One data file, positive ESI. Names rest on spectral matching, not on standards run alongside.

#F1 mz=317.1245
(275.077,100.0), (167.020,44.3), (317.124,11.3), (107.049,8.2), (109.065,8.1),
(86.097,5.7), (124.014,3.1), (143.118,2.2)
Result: Likely formula C15H16N4O4 ([M+H]+, ion C15H17N4O4+). Elutes at 2.2 min.
Peaks:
  86.097 C5H12N+
  107.049 C7H7O+
  109.065 C7H9O+
  167.020 C5H3N4O3+ (loss of C10H14O)
  275.077 C12H11N4O4+ (loss of C3H6)
  317.124 precursor

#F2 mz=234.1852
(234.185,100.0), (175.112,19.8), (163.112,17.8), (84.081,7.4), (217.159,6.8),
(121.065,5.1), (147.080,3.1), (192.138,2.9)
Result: Likely formula C15H23NO ([M+H]+, ion C15H24NO+). Elutes at 2.5 min.
Peaks:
  84.081 C5H10N+ (loss of C10H14O)
  121.065 C8H9O+ (loss of C7H15N)
  147.080 C10H11O+ (loss of C5H13N)
  163.112 C11H15O+ (loss of C4H9N)
  175.112 C12H15O+ (loss of C3H9N)
  192.138 C12H18NO+ (loss of C3H6)
  217.159 C15H21O+ (loss of NH3)
  234.185 precursor

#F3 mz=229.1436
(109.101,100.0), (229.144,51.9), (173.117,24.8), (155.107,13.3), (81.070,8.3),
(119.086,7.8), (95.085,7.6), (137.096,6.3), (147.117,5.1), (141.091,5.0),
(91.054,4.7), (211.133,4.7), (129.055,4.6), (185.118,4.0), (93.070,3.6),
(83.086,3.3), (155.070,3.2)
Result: Likely formula C12H20O4 ([M+H]+, ion C12H21O4+). Elutes at 2.6 min.
Peaks:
  81.070 C6H9+ (loss of C6H12O4)
  91.054 C7H7+ (loss of C5H14O4)
  95.085 C7H11+ (loss of C5H10O4)
  109.101 C8H13+ (loss of C4H8O4)
  119.086 C9H11+ (loss of C3H10O4)
  129.055 C6H9O3+ (loss of C6H12O)
  137.096 C9H13O+ (loss of C3H8O3)
  141.091 C8H13O2+ (loss of C4H8O2)
  147.117 C11H15+ (loss of CH6O4)
  155.107 C9H15O2+ (loss of C3H6O2)
  173.117 C9H17O3+ (loss of C3H4O)
  185.118 C10H17O3+ (loss of C2H4O)
  211.133 C12H19O3+ (loss of H2O)
  229.144 precursor

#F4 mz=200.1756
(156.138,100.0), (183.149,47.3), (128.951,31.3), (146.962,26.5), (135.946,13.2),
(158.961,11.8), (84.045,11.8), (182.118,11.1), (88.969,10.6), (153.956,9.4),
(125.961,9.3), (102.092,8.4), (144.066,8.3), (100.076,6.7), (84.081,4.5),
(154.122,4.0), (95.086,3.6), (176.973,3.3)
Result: Ion formula C10H22N3O+; adduct and structure open. Elutes at 2.7 min.
Peaks:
  84.045 C4H6NO+ (loss of C6H16N2)
  84.081 C5H10N+ (loss of C5H12N2O)
  100.076 C5H10NO+ (loss of C5H12N2)
  102.092 C5H12NO+ (loss of C5H10N2)
  156.138 C9H18NO+ (loss of CH4N2)
  183.149 C10H19N2O+ (loss of NH3)

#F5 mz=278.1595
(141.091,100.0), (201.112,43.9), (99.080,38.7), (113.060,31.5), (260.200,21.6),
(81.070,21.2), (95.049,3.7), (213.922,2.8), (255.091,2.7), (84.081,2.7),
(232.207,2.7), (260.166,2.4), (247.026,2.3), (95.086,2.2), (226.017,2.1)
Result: Likely formula C12H20O6 ([M+NH4]+, ion C12H24NO6+). Elutes at 3.4 min.
Peaks:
  81.070 C6H9+ (loss of C6H15NO6)
  99.080 C6H11O+ (loss of C6H13NO5)
  113.060 C6H9O2+ (loss of C6H15NO4)
  141.091 C8H13O2+ (loss of C4H11NO4)
  201.112 C10H17O4+ (loss of C2H7NO2)

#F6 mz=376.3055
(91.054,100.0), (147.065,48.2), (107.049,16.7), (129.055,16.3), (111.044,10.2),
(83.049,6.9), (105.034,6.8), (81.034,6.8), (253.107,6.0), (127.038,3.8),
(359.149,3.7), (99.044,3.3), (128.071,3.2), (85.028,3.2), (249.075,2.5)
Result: Level 4: C20H38O5 | [M+NH4]+. Elutes at 3.5 min.
Peaks:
  81.034 C5H5O+
  83.049 C5H7O+
  91.054 C7H7+
  105.034 C7H5O+
  107.049 C7H7O+
  111.044 C6H7O2+
  129.055 C6H9O3+
  147.065 C6H11O4+

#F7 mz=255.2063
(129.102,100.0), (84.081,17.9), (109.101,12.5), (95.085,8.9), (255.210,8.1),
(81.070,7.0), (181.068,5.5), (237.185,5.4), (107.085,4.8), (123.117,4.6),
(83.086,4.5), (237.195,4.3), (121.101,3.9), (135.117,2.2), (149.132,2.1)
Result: Ion formula C14H27N2O2+; adduct and structure open. Likely class: Carboxylic acids and derivatives. Elutes at 3.6 min.
Peaks:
  81.070 C6H9+ (loss of C8H18N2O2)
  83.086 C6H11+ (loss of C8H16N2O2)
  84.081 C5H10N+ (loss of C9H17NO2)
  95.085 C7H11+ (loss of C7H16N2O2)
  107.085 C8H11+ (loss of C6H16N2O2)
  109.101 C8H13+ (loss of C6H14N2O2)
  123.117 C9H15+ (loss of C5H12N2O2)
  129.102 C6H13N2O+ (loss of C8H14O)

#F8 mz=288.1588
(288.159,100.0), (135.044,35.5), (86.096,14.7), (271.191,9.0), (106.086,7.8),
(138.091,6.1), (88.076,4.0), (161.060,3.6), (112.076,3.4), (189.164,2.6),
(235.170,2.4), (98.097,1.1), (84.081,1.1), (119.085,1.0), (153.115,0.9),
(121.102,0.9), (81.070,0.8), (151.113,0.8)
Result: Level 3: C17H21NO3 | [M+H]+ | Piperanine or isomer | O=C(C=CCCc1ccc2c(c1)OCO2)N1CCCCC1. Class: Benzodioxoles. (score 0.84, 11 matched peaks). Elutes at 4.2 min.
Peaks:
  86.096 C5H12N+
  88.076 C4H10NO+
  98.097 C6H12N+ (loss of C11H10O3)
  106.086 C4H12NO2+ (loss of C13H10O)
  112.076 C6H10NO+ (loss of C11H12O2)
  135.044 C8H7O2+ (loss of C9H15NO)
  138.091 C8H12NO+ (loss of C9H10O2)
  161.060 C10H9O2+ (loss of C7H13NO)
  288.159 precursor

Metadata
Sample origin: Homo sapiens
Instrument: Q Exactive
Preparation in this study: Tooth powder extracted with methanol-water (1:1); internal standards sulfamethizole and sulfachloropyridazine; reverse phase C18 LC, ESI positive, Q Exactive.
Extract: methanol-water (1:1)
Clinical group: no disease reported
Method: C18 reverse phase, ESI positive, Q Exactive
Material: tooth powder
Data set: phase2 1000 teeth
